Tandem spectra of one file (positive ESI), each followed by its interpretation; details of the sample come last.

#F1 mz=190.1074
(70.0660 0.03) (98.0606 0.38)(C5H8NO+ (loss of C3H8O3)) (116.0710 1.00)(C5H10NO2+ (loss of C3H6O2)) (149.0238 0.02) (154.0863 0.02) (172.0972 0.02) (190.1076 0.41)(C8H16NO4+ precursor)
What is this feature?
Ion formula C8H16NO4+; adduct and structure open. Class: Carboxylic acids and derivatives. tR 509 s. CE 35.

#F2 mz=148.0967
(58.0659 0.09)(C3H8N+ (loss of C3H6O3)) (59.0737 0.07) (60.0816 0.02)(C3H10N+ (loss of C3H4O3)) (84.0814 0.04)(C5H10N+ (loss of CH2O2 + H2O)) (86.0970 0.02)(C5H12N+ (loss of CH2O3)) (102.0554 0.01)(C4H8NO2+ (loss of C2H6O)) (102.0918 0.18)(C5H12NO+ (loss of CH2O2)) (118.0866 0.09)(C5H12NO2+ (loss of CH2O)) (123.9647 0.01) (130.0289 0.01) (130.0864 0.01)(C6H12NO2+ (loss of H2O)) (148.0969 1.00)(C6H14NO3+ precursor)
What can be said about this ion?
Ion formula C6H14NO3+; adduct and structure open. Class: Carboxylic acids and derivatives. tR 511 s. CE 35.

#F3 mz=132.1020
(55.9286 0.23) (58.0659 0.36)(C3H8N+ (loss of C3H6O2)) (69.0341 0.27)(C4H5O+ (loss of C2H9NO)) (72.0815 0.39)(C4H10N+ (loss of C2H4O2)) (75.0447 0.60)(C3H7O2+ (loss of C3H7N)) (79.0352 0.18) (86.0970 0.84)(C5H12N+ (loss of CH2O2)) (87.0446 0.60)(C4H7O2+ (loss of C2H7N)) (100.0760 0.27)(C5H10NO+ (loss of CH4O)) (100.1162 0.18) (101.0961 0.22) (132.1020 1.00)(C6H14NO2+ precursor)
What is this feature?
C6H14NO2+; most likely C6H13NO2 as [M+H]+. No structure assigned. tR 514 s. CE 35.

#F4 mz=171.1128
(72.0452 0.02)(C3H6NO+ (loss of C5H9NO)) (83.0862 0.01) (89.0715 0.04)(C3H9N2O+ (loss of C5H6O)) (108.0812 0.01) (125.1076 0.48)(C7H13N2+ (loss of CH2O2)) (126.0916 0.01) (142.0866 0.01) (153.1027 0.01) (154.0863 0.02)(C8H12NO2+ (loss of NH3)) (171.1129 1.00)(C8H15N2O2+ precursor)
What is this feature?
C8H15N2O2+; most likely C8H14N2O2 as [M+H]+. No structure assigned. tR 515 s. CE 35.

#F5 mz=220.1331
(52.9253 0.01) (57.0707 0.02) (64.0001 0.01) (81.9378 0.01) (88.9229 0.01) (105.0702 0.02) (112.0575 0.01) (133.1011 0.03) (146.0732 0.01) (161.0961 1.00)(C11H13O+ (loss of C2H5NO)) (164.1073 0.03) (175.1118 0.03) (203.1068 0.11)(C13H15O2+ (loss of NH3)) (207.2500 0.01) (220.1334 0.03)(C13H18NO2+ precursor)
What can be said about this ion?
Ion formula C13H18NO2+; adduct and structure open. tR 516 s. CE 35.

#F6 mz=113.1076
(56.0503 0.04) (58.0659 0.15)(C3H8N+ (loss of C3H5N)) (68.0503 0.01) (70.0659 1.00)(C4H8N+ (loss of C2H5N)) (72.0815 0.10)(C4H10N+ (loss of C2H3N)) (79.0550 0.04) (81.0579 0.02) (94.0657 0.01) (96.0813 0.73)(C6H10N+ (loss of NH3)) (113.1077 0.65)(C6H13N2+ precursor)
Annotation?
C6H13N2+; most likely C6H12N2 as [M+H]+. No structure assigned. tR 518 s. CE 35.

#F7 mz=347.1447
(114.0553 0.01)(C5H8NO2+) (149.0711 0.01)(C8H9N2O+) (152.0709 0.01)(C8H10NO2+) (168.0654 0.01)(C8H10NO3+) (179.0814 0.01)(C9H11N2O2+) (180.0656 0.01)(C9H10NO3+) (184.0844 0.03)(C8H12N2O3+•) (185.0920 0.01)(C8H13N2O3+) (197.0924 0.02)(C9H13N2O3+) (198.0998 0.01) (209.0921 0.01)(C10H13N2O3+) (210.1001 0.01) (212.0790 0.01) (213.0871 0.02)(C9H13N2O4+) (221.2138 0.01) (227.1025 0.01)(C10H15N2O4+) (228.1105 0.04)(C10H16N2O4+•) (229.1185 0.04)(C10H17N2O4+) (239.1026 0.01)(C11H15N2O4+) (244.1054 0.05)(C10H16N2O5+•) (245.0890 0.01) (254.0896 0.01) (255.0975 0.04)(C11H15N2O5+ (loss of C3H8O3)) (257.1132 0.04)(C11H17N2O5+ (loss of C3H6O3)) (258.1209 0.01) (268.1057 0.01) (269.1133 0.08)(C12H17N2O5+ (loss of C2H6O3)) (270.1213 0.02)(C12H18N2O5+•) (279.0975 0.02)(C13H15N2O5+ (loss of CH8O3)) (288.1315 0.10)(C12H20N2O6+•) (296.0998 0.01) (301.1029 0.01)(C12H17N2O7+ (loss of C2H6O)) (314.1108 0.04)(C13H18N2O7+•) (317.1347 0.02)(C13H21N2O7+ (loss of CH2O)) (332.1210 0.01) (347.1448 1.00)(C14H23N2O8+ precursor)
What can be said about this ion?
C14H23N2O8+; most likely C14H22N2O8 as [M+H]+. No structure assigned. Class: Carboxylic acids and derivatives. tR 518 s. CE 35.
Chance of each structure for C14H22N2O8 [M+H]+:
Porphyra-334, COC1=C(NC(C(=O)O)C(C)O)CC(O)(CO)CC1=NCC(=O)O (0.12)
not listed (0.88)

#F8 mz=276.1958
(57.0707 0.16)(C4H9+) (60.0815 0.01) (96.0449 0.02) (128.9538 0.01) (133.1015 0.01) (159.1169 0.01) (161.0961 0.15)(C11H13O+) (163.1118 0.04) (175.1119 0.02) (177.1275 0.10)(C12H17O+ (loss of C5H9NO)) (178.1229 0.03) (183.1167 0.01) (188.0918 0.02) (199.0715 0.01) (203.1066 0.04) (217.1586 0.07)(C15H21O+ (loss of C2H5NO)) (220.1331 0.06)(C13H18NO2+ (loss of C4H8)) (231.1739 0.02) (233.1900 0.14)(C16H25O+ (loss of HNCO)) (234.1851 1.00)(C15H24NO+ (loss of C2H2O)) (258.1449 0.01) (259.1694 0.06)(C17H23O2+ (loss of NH3)) (276.1957 0.35)(C17H26NO2+ precursor)
Identity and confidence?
Ion formula C17H26NO2+; adduct and structure open. tR 519 s. CE 35.
Chance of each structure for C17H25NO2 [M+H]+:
CC(C)(C)c1cc(C2CC(=O)N2)cc(C(C)(C)C)c1O (in silico) (0.10)
3-(3,5-ditert-butyl-2-hydroxyphenyl)prop-2-enamide, CC(C)(C)c1cc(C=CC(N)=O)c(O)c(C(C)(C)C)c1 (0.03)
not listed (0.87)

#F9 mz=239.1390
(56.0503 0.16)(C3H6N+) (62.9826 0.01) (66.9762 0.01) (84.0813 0.04) (89.0602 0.04) (93.8840 0.01) (95.0859 0.01) (107.0856 0.01) (110.0605 0.03) (121.1017 0.01) (124.1120 0.03) (128.0707 0.03) (133.0856 0.01) (136.1121 0.02) (148.1122 0.08)(C10H14N+ (loss of C2H5NO3)) (149.0958 0.02) (150.1281 0.01) (164.1069 0.06)(C10H14NO+ (loss of C2H5NO2)) (165.1387 0.11)(C10H17N2+ (loss of C2H2O3)) (166.1228 0.07)(C10H16NO+ (loss of C2H3NO2)) (170.0806 0.02) (176.1072 0.14)(C11H14NO+ (loss of CH5NO2)) (193.1337 0.90)(C11H17N2O+ (loss of CH2O2)) (194.1176 0.03) (210.9215 0.02) (212.1281 0.13)(C11H18NO3+ (loss of HCN)) (221.1285 0.24)(C12H17N2O2+ (loss of H2O)) (239.1390 1.00)(C12H19N2O3+ precursor)
Which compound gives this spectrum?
Ion formula C12H19N2O3+; adduct and structure open. Class: Carboxylic acids and derivatives. tR 521 s. CE 35.

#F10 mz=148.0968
(58.0659 0.10)(C3H8N+ (loss of C3H6O3)) (59.0738 0.04) (60.0815 0.01) (84.0814 0.08)(C5H10N+ (loss of CH2O2 + H2O)) (86.0970 0.01) (102.0554 0.03)(C4H8NO2+ (loss of C2H6O)) (102.0918 0.36)(C5H12NO+ (loss of CH2O2)) (104.0710 0.02)(C4H10NO2+ (loss of C2H4O)) (118.0867 0.05)(C5H12NO2+ (loss of CH2O)) (123.9645 0.01) (130.0291 0.01) (130.0865 0.01) (148.0968 1.00)(C6H14NO3+ precursor)
Which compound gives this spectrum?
Ion formula C6H14NO3+; adduct and structure open. Class: Carboxylic acids and derivatives. tR 522 s. CE 35.

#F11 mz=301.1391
(122.0139 0.01) (128.9535 0.02) (144.9270 0.02) (160.9017 0.02) (163.0500 0.02)(C8H7N2O2+) (163.9745 0.01) (165.0659 0.04)(C8H9N2O2+) (178.0740 0.01) (193.0970 0.03)(C10H13N2O2+) (209.0556 0.06) (213.0871 0.14)(C9H13N2O4+ (loss of C4H8O2)) (226.9277 0.02) (237.0865 0.03) (239.0663 0.01)(C10H11N2O5+ (loss of C3H10O)) (240.2327 0.03) (242.1263 0.04)(C11H18N2O4+•) (257.0767 0.17)(C10H13N2O6+ (loss of C3H8)) (286.1157 0.10) (301.1392 1.00)(C13H21N2O6+ precursor)
Which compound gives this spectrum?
C13H21N2O6+; most likely C13H20N2O6 as [M+H]+. No structure assigned. tR 524 s. CE 35.

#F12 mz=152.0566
(59.0737 0.01) (109.0513 0.01)(C4H5N4+ (loss of HNCO)) (110.0353 0.03)(C4H4N3O+ (loss of CH2N2)) (128.0458 0.02) (135.0303 0.04)(C5H3N4O+ (loss of NH3)) (152.0567 1.00)(C5H6N5O+ precursor)
Identity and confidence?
Ion formula C5H6N5O+; adduct and structure open. tR 525 s. CE 35.

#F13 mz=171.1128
(72.0452 0.02)(C3H6NO+ (loss of C5H9NO)) (89.0716 0.04)(C3H9N2O+ (loss of C5H6O)) (108.0813 0.02) (125.1076 0.50)(C7H13N2+ (loss of CH2O2)) (154.0864 0.02)(C8H12NO2+ (loss of NH3)) (171.1130 1.00)(C8H15N2O2+ precursor)
Which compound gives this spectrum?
C8H15N2O2+; most likely C8H14N2O2 as [M+H]+. No structure assigned. tR 526 s. CE 35.

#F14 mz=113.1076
(55.0550 0.01) (56.0503 0.05)(C3H6N+ (loss of C3H7N)) (58.0660 0.14)(C3H8N+ (loss of C3H5N)) (70.0659 1.00)(C4H8N+ (loss of C2H5N)) (72.0816 0.09)(C4H10N+ (loss of C2H3N)) (79.0548 0.04) (81.0579 0.03) (94.0657 0.02) (96.0813 0.73)(C6H10N+ (loss of NH3)) (113.1077 0.63)(C6H13N2+ precursor)
Best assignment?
C6H13N2+; most likely C6H12N2 as [M+H]+. No structure assigned. tR 529 s. CE 35.

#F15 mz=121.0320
(61.0114 0.24)(C2H5S+ (loss of C2H4O2)) (62.0193 0.21) (63.0271 0.04)(C2H7S+ (loss of C2H2O2)) (75.0271 0.03)(C3H7S+ (loss of CH2O2)) (103.0217 0.01)(C4H7OS+ (loss of H2O)) (121.0320 1.00)(C4H9O2S+ precursor)
What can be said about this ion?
C4H9O2S+; most likely C4H8O2S as [M+H]+. No structure assigned. tR 529 s. CE 35.

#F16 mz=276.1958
(57.0707 0.16)(C4H9+) (60.0816 0.01) (96.0449 0.02) (133.1014 0.01) (159.1170 0.01) (161.0962 0.14)(C11H13O+) (163.1117 0.03) (173.1328 0.01) (175.1116 0.02) (177.1276 0.11)(C12H17O+ (loss of C5H9NO)) (178.1229 0.03) (181.0612 0.01) (183.1173 0.01) (188.0920 0.03) (189.1641 0.01) (199.0714 0.02) (203.1066 0.04)(C13H15O2+ (loss of C4H11N)) (217.1589 0.08)(C15H21O+ (loss of C2H5NO)) (219.7747 0.01) (220.1334 0.06)(C13H18NO2+ (loss of C4H8)) (231.1743 0.01) (233.1900 0.13)(C16H25O+ (loss of HNCO)) (234.1852 1.00)(C15H24NO+ (loss of C2H2O)) (258.1453 0.01) (259.1696 0.05)(C17H23O2+ (loss of NH3)) (276.1958 0.38)(C17H26NO2+ precursor)
Best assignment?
Ion formula C17H26NO2+; adduct and structure open. tR 530 s. CE 35.
Chance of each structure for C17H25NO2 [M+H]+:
CC(C)(C)c1cc(C2CC(=O)N2)cc(C(C)(C)C)c1O (in silico) (0.10)
3-(3,5-ditert-butyl-2-hydroxyphenyl)prop-2-enamide, CC(C)(C)c1cc(C=CC(N)=O)c(O)c(C(C)(C)C)c1 (0.03)
not listed (0.87)

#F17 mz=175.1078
(60.0816 0.36)(C3H10N+) (63.9536 0.03) (78.9901 0.03) (78.9935 0.03) (84.0450 0.26)(C4H6NO+ (loss of C3H9NO2)) (101.1163 0.02) (102.0554 0.03) (106.9254 0.03) (116.0346 0.36)(C4H6NO3+ (loss of C3H9N)) (128.0109 0.03) (129.1023 0.15)(C6H13N2O+ (loss of CH2O2)) (129.1364 0.03) (130.0501 0.16)(C5H8NO3+ (loss of C2H7N)) (130.0867 0.05)(C6H12NO2+ (loss of CH3NO)) (158.0812 1.00)(C7H12NO3+ (loss of NH3)) (175.1076 0.30)(C7H15N2O3+ precursor)
What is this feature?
C7H15N2O3+; most likely C7H14N2O3 as [M+H]+. No structure assigned. tR 530 s. CE 35.
Chance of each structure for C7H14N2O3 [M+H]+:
4-amino-4-oxo-2-(propylamino)butanoic acid, CCCNC(CC(N)=O)C(=O)O (0.07)
Theanine, CCNC(=O)CCC(N)C(=O)O (0.07)
not listed (0.86)

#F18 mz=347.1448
(126.9464 0.02) (128.9535 0.02) (147.8096 0.02) (162.0646 0.02) (184.0846 0.04)(C8H12N2O3+•) (196.0206 0.03) (197.0928 0.02)(C9H13N2O3+) (198.8394 0.02) (218.8957 0.03) (222.9316 0.02) (228.1106 0.03)(C10H16N2O4+•) (229.1184 0.04)(C10H17N2O4+) (244.1051 0.03)(C10H16N2O5+•) (255.0972 0.02) (257.1131 0.05)(C11H17N2O5+ (loss of C3H6O3)) (269.1129 0.06) (270.1204 0.02) (271.0049 0.01) (276.0276 0.02) (288.1315 0.10)(C12H20N2O6+•) (296.0997 0.02) (302.8920 0.02) (314.1115 0.02)(C13H18N2O7+•) (317.1343 0.03)(C13H21N2O7+ (loss of CH2O)) (330.2794 0.04) (336.0496 0.02) (347.1451 1.00)(C14H23N2O8+ precursor)
Identity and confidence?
C14H23N2O8+; most likely C14H22N2O8 as [M+H]+. No structure assigned. tR 531 s. CE 35.
Chance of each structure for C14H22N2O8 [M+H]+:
Porphyra-334, COC1=C(NC(C(=O)O)C(C)O)CC(O)(CO)CC1=NCC(=O)O (0.11)
COC1=C(NC=C(O)CO)CC(O)(CO)CC1=NC(CO)C(=O)O (in silico) (0.05)
not listed (0.84)

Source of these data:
MS platform: Q Exactive
Preparation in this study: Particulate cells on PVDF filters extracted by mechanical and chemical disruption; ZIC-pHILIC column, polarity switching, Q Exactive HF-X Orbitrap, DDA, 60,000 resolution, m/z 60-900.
Run details: latitude and longitude as deposited: 48.15 N, 123.01 W; setting: Puget Sound seawater, 8 m depth, summer; treatment: 13C7,15N-labelled homarine; method: HILIC positive mode DDA; time: 24 hours; dose: 90 nM; material: marine particulate matter on filter
Dataset: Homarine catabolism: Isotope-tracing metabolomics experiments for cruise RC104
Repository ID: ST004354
